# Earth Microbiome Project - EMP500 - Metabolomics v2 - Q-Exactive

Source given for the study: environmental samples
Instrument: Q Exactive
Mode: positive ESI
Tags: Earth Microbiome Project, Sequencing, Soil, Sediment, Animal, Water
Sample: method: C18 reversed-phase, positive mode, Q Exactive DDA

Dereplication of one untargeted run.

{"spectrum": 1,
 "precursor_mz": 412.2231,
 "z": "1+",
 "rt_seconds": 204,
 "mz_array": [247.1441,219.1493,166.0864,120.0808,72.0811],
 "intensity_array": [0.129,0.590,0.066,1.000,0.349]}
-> C23H30N3O4+; most likely C23H29N3O4 as [M+H]+. No structure assigned.
Ranked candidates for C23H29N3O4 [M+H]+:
- Val-Phe-Phe, CC(C)C(N)C(=O)NC(Cc1ccccc1)C(=O)NC(Cc1ccccc1)C(=O)O: 30%
- Phe-Val-Phe, CC(C)C(NC(=O)C(N)Cc1ccccc1)C(=O)NC(Cc1ccccc1)C(=O)O: 4%
- none of these: 66%
Fragment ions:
- 247.1441 = C14H19N2O2+
- 219.1493 = C13H19N2O+
- 166.0864 = C9H12NO2+
- 120.0808 = C8H10N+
- 72.0811 = C4H10N+

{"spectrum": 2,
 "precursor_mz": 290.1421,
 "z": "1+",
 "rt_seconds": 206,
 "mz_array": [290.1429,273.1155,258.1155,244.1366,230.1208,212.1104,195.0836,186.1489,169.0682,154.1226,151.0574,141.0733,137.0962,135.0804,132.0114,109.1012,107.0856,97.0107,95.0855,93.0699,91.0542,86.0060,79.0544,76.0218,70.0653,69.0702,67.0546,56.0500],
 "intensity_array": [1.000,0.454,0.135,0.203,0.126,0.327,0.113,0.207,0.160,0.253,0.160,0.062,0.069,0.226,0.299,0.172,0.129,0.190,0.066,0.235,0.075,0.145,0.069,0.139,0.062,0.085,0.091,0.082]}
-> C13H24NO4S+; most likely C13H23NO4S as [M+H]+. No structure assigned. Class: Carboxylic acids and derivatives.
Ranked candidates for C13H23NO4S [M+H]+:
- COC(=O)CCCCCCCC1NC(C(=O)O)CS1 (in silico): 19%
- none of these: 81%
Fragment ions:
- 290.1429 = precursor
- 273.1155 = C13H21O4S+
- 258.1155 = C12H20NO3S+
- 244.1366 = C12H22NO2S+
- 230.1208 = C11H20NO2S+
- 212.1104 = C11H18NOS+
- 195.0836 = C11H15OS+
- 186.1489 = C10H20NO2+
- 169.0682 = C9H13OS+
- 154.1226 = C9H16NO+
- 151.0574 = C9H11S+
- 141.0733 = C8H13S+
- 137.0962 = C9H13O+
- 135.0804 = C9H11O+
- 132.0114 = C4H6NO2S+
- 109.1012 = C8H13+
- 107.0856 = C8H11+
- 97.0107 = C5H5S+
- 95.0855 = C7H11+
- 93.0699 = C7H9+
- 91.0542 = C7H7+
- 86.0060 = C3H4NS+
- 79.0544 = C6H7+
- 76.0218 = C2H6NS+
- 70.0653 = C4H8N+
- 69.0702 = C5H9+
- 67.0546 = C5H7+
- 56.0500 = C3H6N+

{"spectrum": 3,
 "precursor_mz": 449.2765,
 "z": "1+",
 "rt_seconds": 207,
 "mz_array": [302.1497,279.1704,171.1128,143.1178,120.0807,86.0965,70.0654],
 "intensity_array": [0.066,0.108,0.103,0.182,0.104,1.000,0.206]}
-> C23H37N4O5+; most likely C23H36N4O5 as [M+H]+. No structure assigned. Class: Polypeptides.
Fragment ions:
- 302.1497 = C16H20N3O3+
- 279.1704 = C15H23N2O3+
- 171.1128 = C8H15N2O2+
- 143.1178 = C7H15N2O+
- 120.0807 = C8H10N+
- 86.0965 = C5H12N+
- 70.0654 = C4H8N+

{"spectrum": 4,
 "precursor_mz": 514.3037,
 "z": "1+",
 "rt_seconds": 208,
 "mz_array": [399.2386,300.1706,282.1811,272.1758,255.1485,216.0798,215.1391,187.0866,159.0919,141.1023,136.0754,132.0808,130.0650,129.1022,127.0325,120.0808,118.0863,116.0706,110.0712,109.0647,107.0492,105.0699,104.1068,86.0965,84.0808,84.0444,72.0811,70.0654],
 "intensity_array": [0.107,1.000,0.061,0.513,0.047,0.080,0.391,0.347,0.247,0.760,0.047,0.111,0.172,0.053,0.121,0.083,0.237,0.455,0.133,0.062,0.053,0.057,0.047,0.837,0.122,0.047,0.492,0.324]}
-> C27H40N5O5+; most likely C27H39N5O5 as [M+H]+. No structure assigned.
Ranked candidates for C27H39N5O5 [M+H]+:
- CC(C)CC(N)C(=O)NC(Cc1c[nH]c2ccccc12)C(=O)NC(C(=O)N1CCCC1C(=O)O)C(C)C (in silico): 10%
- CCC(C)C(N)C(=O)NC(Cc1c[nH]c2ccccc12)C(=O)NC(C(=O)N1CCCC1C(=O)O)C(C)C (in silico): 4%
- none of these: 86%
Fragment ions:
- 399.2386 = C22H31N4O3+
- 300.1706 = C17H22N3O2+
- 282.1811 = C14H24N3O3+
- 272.1758 = C16H22N3O+
- 255.1485 = C16H19N2O+
- 216.0798 = C16H10N+
- 215.1391 = C10H19N2O3+
- 187.0866 = C11H11N2O+
- 159.0919 = C10H11N2+
- 141.1023 = C7H13N2O+
- 136.0754 = C8H10NO+
- 132.0808 = C9H10N+
- 130.0650 = C9H8N+
- 129.1022 = C6H13N2O+
- 120.0808 = C8H10N+
- 118.0863 = C5H12NO2+
- 116.0706 = C5H10NO2+
- 110.0712 = C5H8N3+
- 109.0647 = C7H9O+
- 107.0492 = C7H7O+
- 105.0699 = C8H9+
- 104.1068 = C5H14NO+
- 86.0965 = C5H12N+
- 84.0808 = C5H10N+
- 84.0444 = C4H6NO+
- 72.0811 = C4H10N+
- 70.0654 = C4H8N+

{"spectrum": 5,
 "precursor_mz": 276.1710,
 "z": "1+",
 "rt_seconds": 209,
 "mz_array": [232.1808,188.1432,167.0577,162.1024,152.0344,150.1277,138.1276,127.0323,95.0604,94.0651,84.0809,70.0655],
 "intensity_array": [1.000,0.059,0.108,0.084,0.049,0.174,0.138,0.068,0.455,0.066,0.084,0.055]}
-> The ion is C15H22N3O2+.
Ranked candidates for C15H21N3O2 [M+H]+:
- CCCCCc1cccn1C(Cc1cnc[nH]1)C(=O)O (in silico): 12%
- none of these: 88%
Fragment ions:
- 232.1808 = C14H22N3+
- 188.1432 = C13H18N+
- 162.1024 = C9H12N3+
- 150.1277 = C10H16N+
- 138.1276 = C9H16N+
- 95.0604 = C5H7N2+
- 94.0651 = C6H8N+
- 84.0809 = C5H10N+
- 70.0655 = C4H8N+

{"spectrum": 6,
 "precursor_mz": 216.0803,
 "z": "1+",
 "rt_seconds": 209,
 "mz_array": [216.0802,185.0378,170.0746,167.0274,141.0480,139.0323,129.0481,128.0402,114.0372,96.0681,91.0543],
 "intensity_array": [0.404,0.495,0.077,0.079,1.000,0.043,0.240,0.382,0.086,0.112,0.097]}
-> The ion is C8H14N3O2S+.
Fragment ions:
- 216.0802 = precursor
- 185.0378 = C7H9N2O2S+
- 170.0746 = C7H12N3S+
- 167.0274 = C7H7N2OS+
- 141.0480 = C6H9N2S+
- 139.0323 = C6H7N2S+
- 129.0481 = C5H9N2S+
- 114.0372 = C5H8NS+
- 91.0543 = C7H7+

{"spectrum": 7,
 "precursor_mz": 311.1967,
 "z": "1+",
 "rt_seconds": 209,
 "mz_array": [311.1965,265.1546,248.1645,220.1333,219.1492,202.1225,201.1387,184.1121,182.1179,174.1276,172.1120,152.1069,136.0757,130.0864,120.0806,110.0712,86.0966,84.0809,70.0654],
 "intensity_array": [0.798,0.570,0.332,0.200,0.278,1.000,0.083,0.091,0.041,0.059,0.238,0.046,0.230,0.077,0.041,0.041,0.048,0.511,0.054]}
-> C16H27N2O4+; most likely C16H26N2O4 as [M+H]+. No structure assigned.
Fragment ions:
- 311.1965 = precursor
- 265.1546 = C14H21N2O3+
- 248.1645 = C15H22NO2+
- 220.1333 = C13H18NO2+
- 219.1492 = C13H19N2O+
- 202.1225 = C13H16NO+
- 201.1387 = C13H17N2+
- 184.1121 = C13H14N+
- 182.1179 = C10H16NO2+
- 174.1276 = C12H16N+
- 152.1069 = C9H14NO+
- 136.0757 = C8H10NO+
- 130.0864 = C6H12NO2+
- 120.0806 = C8H10N+
- 86.0966 = C5H12N+
- 84.0809 = C5H10N+
- 70.0654 = C4H8N+

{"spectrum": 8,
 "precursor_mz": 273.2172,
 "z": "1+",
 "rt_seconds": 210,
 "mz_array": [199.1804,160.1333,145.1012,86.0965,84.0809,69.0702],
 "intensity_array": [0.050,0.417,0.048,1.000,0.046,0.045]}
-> C14H29N2O3+; most likely C14H28N2O3 as [M+H]+. No structure assigned. Class: Carboxylic acids and derivatives.
Fragment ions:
- 199.1804 = C11H23N2O+
- 160.1333 = C8H18NO2+
- 145.1012 = C11H13+
- 86.0965 = C5H12N+
- 84.0809 = C5H10N+
- 69.0702 = C5H9+

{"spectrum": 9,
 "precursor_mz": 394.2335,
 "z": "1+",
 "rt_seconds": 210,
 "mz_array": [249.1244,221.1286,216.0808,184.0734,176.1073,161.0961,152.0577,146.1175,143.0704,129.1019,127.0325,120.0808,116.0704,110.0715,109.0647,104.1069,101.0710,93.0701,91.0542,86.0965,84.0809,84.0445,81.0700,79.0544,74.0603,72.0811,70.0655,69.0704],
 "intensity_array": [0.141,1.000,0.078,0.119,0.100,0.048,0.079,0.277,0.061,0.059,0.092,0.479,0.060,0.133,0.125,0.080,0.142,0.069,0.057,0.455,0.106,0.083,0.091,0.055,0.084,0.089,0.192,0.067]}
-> C20H32N3O5+; most likely C20H31N3O5 as [M+H]+. No structure assigned.
Ranked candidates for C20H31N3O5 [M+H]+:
- COC(=O)C(CC(C)C)NC(=O)C(Cc1ccccc1)NC(=O)C(N)C(C)O (in silico): 15%
- CCC(C)C(NC(=O)C(Cc1ccccc1)NC(=O)C(N)C(C)O)C(=O)OC (in silico): 6%
- none of these: 79%
Fragment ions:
- 249.1244 = C13H17N2O3+
- 221.1286 = C12H17N2O2+
- 216.0808 = C16H10N+
- 184.0734 = C9H12O4+•
- 176.1073 = C11H14NO+
- 161.0961 = C11H13O+
- 146.1175 = C7H16NO2+
- 143.0704 = C7H11O3+
- 129.1019 = C6H13N2O+
- 120.0808 = C8H10N+
- 116.0704 = C5H10NO2+
- 110.0715 = C5H8N3+
- 109.0647 = C7H9O+
- 104.1069 = C5H14NO+
- 101.0710 = C4H9N2O+
- 93.0701 = C7H9+
- 91.0542 = C7H7+
- 86.0965 = C5H12N+
- 84.0809 = C5H10N+
- 84.0445 = C4H6NO+
- 81.0700 = C6H9+
- 79.0544 = C6H7+
- 74.0603 = C3H8NO+
- 72.0811 = C4H10N+
- 70.0655 = C4H8N+
- 69.0704 = C5H9+

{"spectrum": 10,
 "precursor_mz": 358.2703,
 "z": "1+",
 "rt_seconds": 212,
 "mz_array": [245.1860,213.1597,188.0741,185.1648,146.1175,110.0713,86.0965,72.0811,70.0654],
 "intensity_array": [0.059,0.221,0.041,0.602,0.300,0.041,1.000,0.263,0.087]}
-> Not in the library, but it fragments like H-Leu-Ile-OH (CCC(C)C(NC(=O)C(N)CC(C)C)C(=O)O) offset by +113.0841 = +C6H11NO. Ion C18H36N3O4+, neutral C18H35N3O4. Treat the relationship as a lead only.
Fragment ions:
- 245.1860 = C12H25N2O3+
- 185.1648 = C10H21N2O+
- 146.1175 = C7H16NO2+
- 86.0965 = C5H12N+
- 72.0811 = C4H10N+
- 70.0654 = C4H8N+

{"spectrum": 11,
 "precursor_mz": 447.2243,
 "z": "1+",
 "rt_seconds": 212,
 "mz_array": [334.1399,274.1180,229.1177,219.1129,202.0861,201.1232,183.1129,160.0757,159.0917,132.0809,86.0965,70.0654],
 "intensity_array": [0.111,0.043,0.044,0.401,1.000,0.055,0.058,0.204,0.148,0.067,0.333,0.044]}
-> C22H31N4O6+; most likely C22H30N4O6 as [M+H]+. No structure assigned.
Ranked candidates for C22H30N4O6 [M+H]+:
- COC(=O)C(Cc1c[nH]c2ccccc12)NC(=O)C(CC(=O)O)NC(=O)C(N)CC(C)C (in silico): 18%
- none of these: 82%
Fragment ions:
- 334.1399 = C16H20N3O5+
- 274.1180 = C14H16N3O3+
- 229.1177 = C10H17N2O4+
- 219.1129 = C12H15N2O2+
- 202.0861 = C12H12NO2+
- 201.1232 = C9H17N2O3+
- 183.1129 = C9H15N2O2+
- 160.0757 = C10H10NO+
- 159.0917 = C10H11N2+
- 132.0809 = C9H10N+
- 86.0965 = C5H12N+
- 70.0654 = C4H8N+

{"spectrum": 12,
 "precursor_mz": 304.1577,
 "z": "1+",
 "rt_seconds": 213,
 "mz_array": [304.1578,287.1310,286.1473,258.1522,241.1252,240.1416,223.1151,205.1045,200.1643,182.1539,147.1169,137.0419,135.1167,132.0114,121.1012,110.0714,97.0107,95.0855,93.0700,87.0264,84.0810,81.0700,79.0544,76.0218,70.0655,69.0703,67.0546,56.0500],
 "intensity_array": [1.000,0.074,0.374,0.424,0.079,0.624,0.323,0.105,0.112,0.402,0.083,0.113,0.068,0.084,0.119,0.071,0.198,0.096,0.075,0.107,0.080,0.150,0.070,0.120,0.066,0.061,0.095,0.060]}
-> C14H26NO4S+; most likely C14H25NO4S as [M+H]+. No structure assigned. Class: Carboxylic acids and derivatives.
Ranked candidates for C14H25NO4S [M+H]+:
- O=C(O)CCCCCCCCCC1NC(C(=O)O)CS1 (in silico): 15%
- none of these: 85%
Fragment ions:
- 304.1578 = precursor
- 287.1310 = C14H23O4S+
- 286.1473 = C14H24NO3S+
- 258.1522 = C13H24NO2S+
- 241.1252 = C13H21O2S+
- 240.1416 = C13H22NOS+
- 223.1151 = C13H19OS+
- 205.1045 = C13H17S+
- 200.1643 = C11H22NO2+
- 182.1539 = C11H20NO+
- 147.1169 = C11H15+
- 137.0419 = C8H9S+
- 135.1167 = C10H15+
- 132.0114 = C4H6NO2S+
- 121.1012 = C9H13+
- 97.0107 = C5H5S+
- 95.0855 = C7H11+
- 93.0700 = C7H9+
- 87.0264 = C4H7S+
- 84.0810 = C5H10N+
- 81.0700 = C6H9+
- 79.0544 = C6H7+
- 76.0218 = C2H6NS+
- 70.0655 = C4H8N+
- 69.0703 = C5H9+
- 67.0546 = C5H7+
- 56.0500 = C3H6N+

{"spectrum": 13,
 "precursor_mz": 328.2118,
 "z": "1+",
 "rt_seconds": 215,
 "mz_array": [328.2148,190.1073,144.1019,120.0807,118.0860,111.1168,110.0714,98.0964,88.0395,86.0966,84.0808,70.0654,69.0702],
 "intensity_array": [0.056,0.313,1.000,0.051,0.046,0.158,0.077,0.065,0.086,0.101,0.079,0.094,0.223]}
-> The ion is C17H30NO5+.
Fragment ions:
- 328.2148 = precursor
- 190.1073 = C8H16NO4+
- 144.1019 = C7H14NO2+
- 120.0807 = C8H10N+
- 118.0860 = C5H12NO2+
- 111.1168 = C8H15+
- 98.0964 = C6H12N+
- 88.0395 = C3H6NO2+
- 86.0966 = C5H12N+
- 84.0808 = C5H10N+
- 70.0654 = C4H8N+
- 69.0702 = C5H9+

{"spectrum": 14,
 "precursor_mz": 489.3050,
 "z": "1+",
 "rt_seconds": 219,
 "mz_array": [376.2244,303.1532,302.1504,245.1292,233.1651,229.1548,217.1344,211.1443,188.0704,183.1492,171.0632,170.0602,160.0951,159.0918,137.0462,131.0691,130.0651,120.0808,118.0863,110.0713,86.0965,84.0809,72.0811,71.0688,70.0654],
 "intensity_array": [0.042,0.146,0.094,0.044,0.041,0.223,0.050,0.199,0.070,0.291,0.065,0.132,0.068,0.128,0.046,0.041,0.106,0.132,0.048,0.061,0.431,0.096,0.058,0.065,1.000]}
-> C26H41N4O5+; most likely C26H40N4O5 as [M+H]+. No structure assigned. Class: Polypeptides.
Ranked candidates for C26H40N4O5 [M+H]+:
- CCC(C)C(NC(=O)C(NC(=O)C1CCCN1C(=O)C(N)Cc1ccccc1)C(C)CC)C(=O)O (in silico): 8%
- CCC(C)C(NC(=O)C1CCCN1C(=O)C(N)Cc1ccccc1)C(=O)NC(CC(C)C)C(=O)O (in silico): 4%
- CCC(C)C(NC(=O)C(CC(C)C)NC(=O)C1CCCN1C(=O)C(N)Cc1ccccc1)C(=O)O (in silico): 3%
- none of these: 85%
Fragment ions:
- 302.1504 = C16H20N3O3+
- 245.1292 = C14H17N2O2+
- 233.1651 = C14H21N2O+
- 229.1548 = C11H21N2O3+
- 217.1344 = C13H17N2O+
- 211.1443 = C11H19N2O2+
- 188.0704 = C11H10NO2+
- 183.1492 = C10H19N2O+
- 170.0602 = C11H8NO+
- 159.0918 = C10H11N2+
- 137.0462 = C5H5N4O+
- 130.0651 = C9H8N+
- 120.0808 = C8H10N+
- 118.0863 = C5H12NO2+
- 110.0713 = C5H8N3+
- 86.0965 = C5H12N+
- 84.0809 = C5H10N+
- 72.0811 = C4H10N+
- 70.0654 = C4H8N+

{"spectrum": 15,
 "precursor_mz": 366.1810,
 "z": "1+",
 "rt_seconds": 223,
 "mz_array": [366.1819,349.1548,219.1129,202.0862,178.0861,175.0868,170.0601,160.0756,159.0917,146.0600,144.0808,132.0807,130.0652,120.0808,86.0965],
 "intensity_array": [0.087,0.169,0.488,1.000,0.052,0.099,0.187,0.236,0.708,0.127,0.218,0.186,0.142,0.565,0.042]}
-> C21H24N3O3+; most likely C21H23N3O3 as [M+H]+. No structure assigned. Class: Carboxylic acids and derivatives.
Ranked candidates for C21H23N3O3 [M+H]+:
- COC(=O)C(Cc1ccccc1)NC(=O)C(N)Cc1c[nH]c2ccccc12 (in silico): 15%
- COC(=O)C(Cc1c[nH]c2ccccc12)NC(=O)C(N)Cc1ccccc1: 12%
- none of these: 73%
Fragment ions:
- 366.1819 = precursor
- 349.1548 = C21H21N2O3+
- 219.1129 = C12H15N2O2+
- 202.0862 = C12H12NO2+
- 178.0861 = C10H12NO2+
- 175.0868 = C10H11N2O+
- 170.0601 = C11H8NO+
- 160.0756 = C10H10NO+
- 159.0917 = C10H11N2+
- 146.0600 = C9H8NO+
- 144.0808 = C10H10N+
- 132.0807 = C9H10N+
- 130.0652 = C9H8N+
- 120.0808 = C8H10N+
- 86.0965 = C5H12N+

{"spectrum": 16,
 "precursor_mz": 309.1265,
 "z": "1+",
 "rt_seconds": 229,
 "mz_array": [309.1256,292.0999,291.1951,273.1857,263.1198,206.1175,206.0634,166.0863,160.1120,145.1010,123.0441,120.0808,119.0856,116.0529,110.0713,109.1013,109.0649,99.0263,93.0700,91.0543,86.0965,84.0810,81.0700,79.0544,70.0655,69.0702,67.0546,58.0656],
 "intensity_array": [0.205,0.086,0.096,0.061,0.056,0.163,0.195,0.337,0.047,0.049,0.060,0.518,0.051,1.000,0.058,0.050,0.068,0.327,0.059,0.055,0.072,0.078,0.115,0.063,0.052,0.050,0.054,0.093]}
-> C15H21N2O3S+; most likely C15H20N2O3S as [M+H]+. No structure assigned.
Fragment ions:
- 309.1256 = precursor
- 292.0999 = C15H18NO3S+
- 206.1175 = C12H16NO2+
- 206.0634 = C11H12NOS+
- 166.0863 = C9H12NO2+
- 160.1120 = C11H14N+
- 145.1010 = C11H13+
- 123.0441 = C7H7O2+
- 120.0808 = C8H10N+
- 119.0856 = C9H11+
- 116.0529 = C5H10NS+
- 109.1013 = C8H13+
- 109.0649 = C7H9O+
- 99.0263 = C5H7S+
- 93.0700 = C7H9+
- 91.0543 = C7H7+
- 86.0965 = C5H12N+
- 84.0810 = C5H10N+
- 81.0700 = C6H9+
- 79.0544 = C6H7+
- 70.0655 = C4H8N+
- 69.0702 = C5H9+
- 67.0546 = C5H7+
- 58.0656 = C3H8N+

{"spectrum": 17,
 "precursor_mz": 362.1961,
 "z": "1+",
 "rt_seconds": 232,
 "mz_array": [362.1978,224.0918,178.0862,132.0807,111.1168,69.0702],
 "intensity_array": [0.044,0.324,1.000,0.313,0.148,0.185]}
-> C20H28NO5+; most likely C20H27NO5 as [M+H]+. No structure assigned. Class: Carboxylic acids and derivatives.
Fragment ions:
- 362.1978 = precursor
- 224.0918 = C11H14NO4+
- 178.0862 = C10H12NO2+
- 132.0807 = C9H10N+
- 111.1168 = C8H15+
- 69.0702 = C5H9+

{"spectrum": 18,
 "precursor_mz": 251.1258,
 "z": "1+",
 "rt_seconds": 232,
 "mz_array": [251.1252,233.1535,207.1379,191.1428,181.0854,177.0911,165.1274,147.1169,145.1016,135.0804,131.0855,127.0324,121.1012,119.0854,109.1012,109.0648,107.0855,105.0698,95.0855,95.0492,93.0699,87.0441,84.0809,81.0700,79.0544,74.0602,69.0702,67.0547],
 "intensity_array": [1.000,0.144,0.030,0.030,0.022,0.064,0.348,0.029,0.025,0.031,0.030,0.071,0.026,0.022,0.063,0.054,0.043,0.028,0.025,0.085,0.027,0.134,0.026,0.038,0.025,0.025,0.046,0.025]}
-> The ion is C12H20NaO4+. Another ion of the same compound would help confirm this.
Fragment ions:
- 251.1252 = precursor
- 181.0854 = C10H13O3+
- 177.0911 = C11H13O2+
- 165.1274 = C11H17O+
- 147.1169 = C11H15+
- 145.1016 = C11H13+
- 135.0804 = C9H11O+
- 131.0855 = C10H11+
- 121.1012 = C9H13+
- 119.0854 = C9H11+
- 109.1012 = C8H13+
- 109.0648 = C7H9O+
- 107.0855 = C8H11+
- 105.0698 = C8H9+
- 95.0855 = C7H11+
- 95.0492 = C6H7O+
- 93.0699 = C7H9+
- 87.0441 = C4H7O2+
- 81.0700 = C6H9+
- 79.0544 = C6H7+
- 69.0702 = C5H9+
- 67.0547 = C5H7+

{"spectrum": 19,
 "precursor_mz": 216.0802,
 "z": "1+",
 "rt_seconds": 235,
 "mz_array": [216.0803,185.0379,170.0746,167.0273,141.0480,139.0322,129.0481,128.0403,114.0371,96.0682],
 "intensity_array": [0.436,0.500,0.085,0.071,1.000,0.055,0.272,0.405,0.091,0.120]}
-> The ion is C8H14N3O2S+. Class: Carboxylic acids and derivatives.
Fragment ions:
- 216.0803 = precursor
- 185.0379 = C7H9N2O2S+
- 170.0746 = C7H12N3S+
- 167.0273 = C7H7N2OS+
- 141.0480 = C6H9N2S+
- 139.0322 = C6H7N2S+
- 129.0481 = C5H9N2S+
- 114.0371 = C5H8NS+

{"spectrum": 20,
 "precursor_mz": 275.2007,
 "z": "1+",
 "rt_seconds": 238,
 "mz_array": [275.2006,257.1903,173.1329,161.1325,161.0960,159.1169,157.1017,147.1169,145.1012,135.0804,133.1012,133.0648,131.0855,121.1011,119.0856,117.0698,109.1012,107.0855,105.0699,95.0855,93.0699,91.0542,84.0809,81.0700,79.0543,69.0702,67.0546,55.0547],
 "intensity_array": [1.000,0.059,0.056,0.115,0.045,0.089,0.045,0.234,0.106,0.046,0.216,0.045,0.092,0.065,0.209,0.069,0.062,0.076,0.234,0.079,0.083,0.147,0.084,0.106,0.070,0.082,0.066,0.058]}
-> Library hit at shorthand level: FA 18:4;O | C18H28O3 | [M+H-H2O]+. The places of the oxygens and of any double bond are not determined.
Fragment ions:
- 275.2006 = precursor
- 257.1903 = C18H25O+
- 173.1329 = C13H17+
- 161.1325 = C12H17+
- 159.1169 = C12H15+
- 157.1017 = C12H13+
- 147.1169 = C11H15+
- 145.1012 = C11H13+
- 135.0804 = C9H11O+
- 133.1012 = C10H13+
- 131.0855 = C10H11+
- 121.1011 = C9H13+
- 119.0856 = C9H11+
- 117.0698 = C9H9+
- 109.1012 = C8H13+
- 107.0855 = C8H11+
- 105.0699 = C8H9+
- 95.0855 = C7H11+
- 93.0699 = C7H9+
- 91.0542 = C7H7+
- 81.0700 = C6H9+
- 79.0543 = C6H7+
- 69.0702 = C5H9+
- 67.0546 = C5H7+
- 55.0547 = C4H7+

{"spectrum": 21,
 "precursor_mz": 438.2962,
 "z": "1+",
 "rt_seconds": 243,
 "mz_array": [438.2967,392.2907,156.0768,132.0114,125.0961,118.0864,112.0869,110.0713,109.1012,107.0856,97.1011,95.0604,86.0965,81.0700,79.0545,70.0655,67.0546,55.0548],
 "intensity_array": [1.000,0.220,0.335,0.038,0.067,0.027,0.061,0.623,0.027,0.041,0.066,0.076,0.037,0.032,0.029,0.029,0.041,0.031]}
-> C23H40N3O5+; most likely C23H39N3O5 as [M+H]+. No structure assigned. Class: Carboxylic acids and derivatives.
Ranked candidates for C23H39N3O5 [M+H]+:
- O=C(O)CCCCCCCCCCCCCCCC(=O)NC(Cc1cnc[nH]1)C(=O)O (in silico): 12%
- CCCCCCCCOC(=O)CCCCCCCC(=O)NC(Cc1cnc[nH]1)C(=O)O (in silico): 4%
- none of these: 84%
Fragment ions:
- 438.2967 = precursor
- 392.2907 = C22H38N3O3+
- 156.0768 = C6H10N3O2+
- 125.0961 = C8H13O+
- 118.0864 = C5H12NO2+
- 112.0869 = C5H10N3+
- 110.0713 = C5H8N3+
- 109.1012 = C8H13+
- 107.0856 = C8H11+
- 97.1011 = C7H13+
- 95.0604 = C5H7N2+
- 86.0965 = C5H12N+
- 81.0700 = C6H9+
- 79.0545 = C6H7+
- 70.0655 = C4H8N+
- 67.0546 = C5H7+
- 55.0548 = C4H7+

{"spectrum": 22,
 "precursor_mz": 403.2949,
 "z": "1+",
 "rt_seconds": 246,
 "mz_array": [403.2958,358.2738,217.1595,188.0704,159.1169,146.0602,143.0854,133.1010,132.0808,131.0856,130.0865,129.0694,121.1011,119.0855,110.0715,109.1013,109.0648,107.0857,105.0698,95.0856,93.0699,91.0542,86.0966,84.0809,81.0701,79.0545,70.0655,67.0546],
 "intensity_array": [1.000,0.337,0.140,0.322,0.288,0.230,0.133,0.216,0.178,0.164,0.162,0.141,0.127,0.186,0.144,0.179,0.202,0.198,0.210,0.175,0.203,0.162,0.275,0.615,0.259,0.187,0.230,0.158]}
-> Best ion formula, uncertain: C24H39N2O3+.
Fragment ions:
- 403.2958 = precursor
- 358.2738 = C23H36NO2+
- 217.1595 = C15H21O+
- 188.0704 = C11H10NO2+
- 159.1169 = C12H15+
- 146.0602 = C9H8NO+
- 143.0854 = C11H11+
- 133.1010 = C10H13+
- 132.0808 = C9H10N+
- 131.0856 = C10H11+
- 130.0865 = C6H12NO2+
- 129.0694 = C10H9+
- 121.1011 = C9H13+
- 119.0855 = C9H11+
- 109.1013 = C8H13+
- 109.0648 = C7H9O+
- 107.0857 = C8H11+
- 105.0698 = C8H9+
- 95.0856 = C7H11+
- 93.0699 = C7H9+
- 91.0542 = C7H7+
- 86.0966 = C5H12N+
- 84.0809 = C5H10N+
- 81.0701 = C6H9+
- 79.0545 = C6H7+
- 70.0655 = C4H8N+
- 67.0546 = C5H7+
